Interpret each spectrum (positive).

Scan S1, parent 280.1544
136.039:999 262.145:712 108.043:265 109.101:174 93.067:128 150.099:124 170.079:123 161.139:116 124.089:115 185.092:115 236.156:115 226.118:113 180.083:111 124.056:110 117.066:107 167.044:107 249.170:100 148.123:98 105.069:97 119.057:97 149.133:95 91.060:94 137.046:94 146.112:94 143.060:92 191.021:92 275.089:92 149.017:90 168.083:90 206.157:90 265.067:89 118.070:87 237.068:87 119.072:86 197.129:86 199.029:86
Ion formula C15H22NO4+; adduct and structure open. Estimated probability 0.92. Retention 452 s.

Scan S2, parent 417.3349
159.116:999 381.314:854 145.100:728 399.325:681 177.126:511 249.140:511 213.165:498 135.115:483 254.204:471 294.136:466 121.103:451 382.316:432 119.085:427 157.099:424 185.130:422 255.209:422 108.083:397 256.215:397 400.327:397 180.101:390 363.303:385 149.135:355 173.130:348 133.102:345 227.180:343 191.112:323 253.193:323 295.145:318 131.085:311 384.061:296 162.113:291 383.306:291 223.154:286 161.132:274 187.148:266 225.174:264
Ion formula C27H45O3+; adduct and structure open. Estimated probability 1.00. Retention 439 s.
Possible structures for C27H44O3 [M+H]+ (probability): Calcitriol, C=C1C(=CC=C2CCCC3(C)C2CCC3C(C)CCCC(C)(C)O)CC(O)CC1O (10%); Secalciferol, C=C1CCC(O)CC1=CC=C1CCCC2(C)C1CCC2C(C)CCC(O)C(C)(C)O (5%); something else (85%)

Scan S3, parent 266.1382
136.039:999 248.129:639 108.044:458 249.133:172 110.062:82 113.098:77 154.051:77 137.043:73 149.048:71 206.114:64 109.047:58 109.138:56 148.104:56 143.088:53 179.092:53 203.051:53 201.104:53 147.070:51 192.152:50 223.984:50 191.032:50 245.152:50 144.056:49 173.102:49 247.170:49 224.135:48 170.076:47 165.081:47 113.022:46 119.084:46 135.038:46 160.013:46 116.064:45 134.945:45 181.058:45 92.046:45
Fragments: 248.129 C14H18NO3+, 136.039 C7H6NO2+, 108.044 C6H6NO+. Ion formula probably C14H20NO4+. Estimated probability 0.86. Retention 405 s.

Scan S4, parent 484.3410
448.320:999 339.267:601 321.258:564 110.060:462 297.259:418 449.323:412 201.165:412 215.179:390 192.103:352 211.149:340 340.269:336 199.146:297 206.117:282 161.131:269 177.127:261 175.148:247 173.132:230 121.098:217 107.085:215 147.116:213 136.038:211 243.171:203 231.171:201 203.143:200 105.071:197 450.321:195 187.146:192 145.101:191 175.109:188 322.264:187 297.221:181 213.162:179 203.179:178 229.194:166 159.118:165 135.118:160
Assigned ions: 448.320 C30H42NO2+, 339.267 C24H35O+, 321.258 C24H33+. Likely formula C30H45NO4 ([M+H]+, ion C30H46NO4+). Likely class: Steroids and steroid derivatives. Estimated probability 0.96. Retention 509 s.
Possible structures for C30H45NO4 [M+H]+ (probability): CC(CCC(=O)Nc1ccccc1O)C1CCC2C3CCC4CC(O)CCC4(C)C3CC(O)C12C (in silico) (13%); something else (87%)

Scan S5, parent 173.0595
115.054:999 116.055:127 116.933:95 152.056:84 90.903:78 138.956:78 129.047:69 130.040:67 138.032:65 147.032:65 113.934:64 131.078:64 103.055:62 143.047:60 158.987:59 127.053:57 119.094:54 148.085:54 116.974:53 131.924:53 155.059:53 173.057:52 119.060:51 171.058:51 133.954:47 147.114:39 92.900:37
Main product ions: 115.054 C9H7+, 103.055 C8H7+. Likely formula C11H8O2 ([M+H]+, ion C11H9O2+). Estimated probability 0.92. Retention 487 s.

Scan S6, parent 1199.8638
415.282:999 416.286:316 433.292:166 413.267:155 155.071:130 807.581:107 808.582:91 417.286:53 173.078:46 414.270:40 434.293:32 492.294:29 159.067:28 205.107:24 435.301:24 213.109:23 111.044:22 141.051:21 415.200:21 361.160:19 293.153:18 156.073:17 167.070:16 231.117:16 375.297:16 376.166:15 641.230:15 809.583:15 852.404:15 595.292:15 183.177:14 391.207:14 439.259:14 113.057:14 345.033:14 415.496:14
Not annotated. Retention 505 s.

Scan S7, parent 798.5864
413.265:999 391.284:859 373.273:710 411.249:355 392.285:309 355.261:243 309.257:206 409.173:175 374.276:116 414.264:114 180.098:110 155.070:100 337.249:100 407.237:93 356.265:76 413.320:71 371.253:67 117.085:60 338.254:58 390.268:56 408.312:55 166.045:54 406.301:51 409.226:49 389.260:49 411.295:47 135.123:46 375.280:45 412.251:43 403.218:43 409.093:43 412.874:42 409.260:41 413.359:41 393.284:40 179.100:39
Ion formula C48H80NO8+; adduct and structure open. This ion alone may not settle the call. Estimated probability 0.95. Retention 476 s.

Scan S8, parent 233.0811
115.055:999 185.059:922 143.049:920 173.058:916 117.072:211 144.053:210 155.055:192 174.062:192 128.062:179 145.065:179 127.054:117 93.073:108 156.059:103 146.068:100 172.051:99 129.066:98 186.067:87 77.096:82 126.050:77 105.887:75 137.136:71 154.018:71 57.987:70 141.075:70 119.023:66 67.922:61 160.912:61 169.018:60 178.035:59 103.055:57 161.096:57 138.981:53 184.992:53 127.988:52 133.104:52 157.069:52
Ion formula C13H13O4+; adduct and structure open. Estimated probability 0.99. Retention 487 s.
Possible structures for C13H12O4 [M+H]+ (probability): methyl (2E,4E)-5-(1,3-benzodioxol-5-yl)penta-2,4-dienoate, COC(=O)C=CC=Cc1ccc2c(c1)OCO2 (6%); O=C1CC2Cc3cc4c(cc3CC2O1)OCO4 (4%); 5-(1,3-benzodioxol-5-yl)-3-methylpenta-2,4-dienoic acid, CC(C=Cc1ccc2c(c1)OCO2)=CC(=O)O (4%); something else (86%)

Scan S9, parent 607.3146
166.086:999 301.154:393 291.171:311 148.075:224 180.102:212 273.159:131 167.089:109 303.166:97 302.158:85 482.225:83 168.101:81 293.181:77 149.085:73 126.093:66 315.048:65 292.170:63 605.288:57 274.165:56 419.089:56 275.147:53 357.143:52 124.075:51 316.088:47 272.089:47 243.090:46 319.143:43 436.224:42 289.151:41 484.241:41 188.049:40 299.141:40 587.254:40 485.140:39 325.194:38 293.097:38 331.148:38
Likely formula C33H42N4O7 ([M+H]+, ion C33H43N4O7+). Estimated probability 0.92. Retention 381 s.

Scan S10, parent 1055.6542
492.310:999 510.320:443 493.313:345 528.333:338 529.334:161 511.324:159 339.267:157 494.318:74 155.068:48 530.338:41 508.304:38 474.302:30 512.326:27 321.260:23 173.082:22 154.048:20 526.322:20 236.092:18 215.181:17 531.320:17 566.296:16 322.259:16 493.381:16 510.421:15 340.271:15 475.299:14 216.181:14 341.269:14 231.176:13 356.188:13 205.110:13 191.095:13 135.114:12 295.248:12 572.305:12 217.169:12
Ion formula C62H91N2O12+; adduct and structure open. Estimated probability 0.92. Retention 529 s.

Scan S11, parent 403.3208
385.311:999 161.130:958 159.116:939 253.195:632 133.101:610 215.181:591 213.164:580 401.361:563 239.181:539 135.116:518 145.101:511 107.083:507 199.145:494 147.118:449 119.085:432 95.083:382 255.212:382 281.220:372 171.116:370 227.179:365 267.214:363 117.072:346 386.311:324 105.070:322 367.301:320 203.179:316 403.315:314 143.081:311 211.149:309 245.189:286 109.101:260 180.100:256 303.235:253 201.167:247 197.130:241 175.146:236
Ion formula C26H43O3+; adduct and structure open. Estimated probability 0.97. Retention 415 s.

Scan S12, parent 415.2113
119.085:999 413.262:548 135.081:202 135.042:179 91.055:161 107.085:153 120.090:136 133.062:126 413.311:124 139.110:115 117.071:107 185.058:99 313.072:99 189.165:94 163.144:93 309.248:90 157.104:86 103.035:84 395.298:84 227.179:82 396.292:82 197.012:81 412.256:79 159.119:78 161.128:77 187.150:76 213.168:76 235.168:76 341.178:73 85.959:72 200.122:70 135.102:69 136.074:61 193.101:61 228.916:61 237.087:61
Fragments: 135.081 C9H11O+, 119.085 C9H11+. Ion formula C24H31O6+; adduct and structure open. Estimated probability 0.91. Retention 486 s.

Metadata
Source: Homo sapiens
Acquired on: maXis
Study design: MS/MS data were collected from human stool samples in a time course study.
Material: stool
Method: maXis instrument, MS/MS
Data set: Human Stool Study from Human Stool
Keywords: Human, Time Course, Stool
Repository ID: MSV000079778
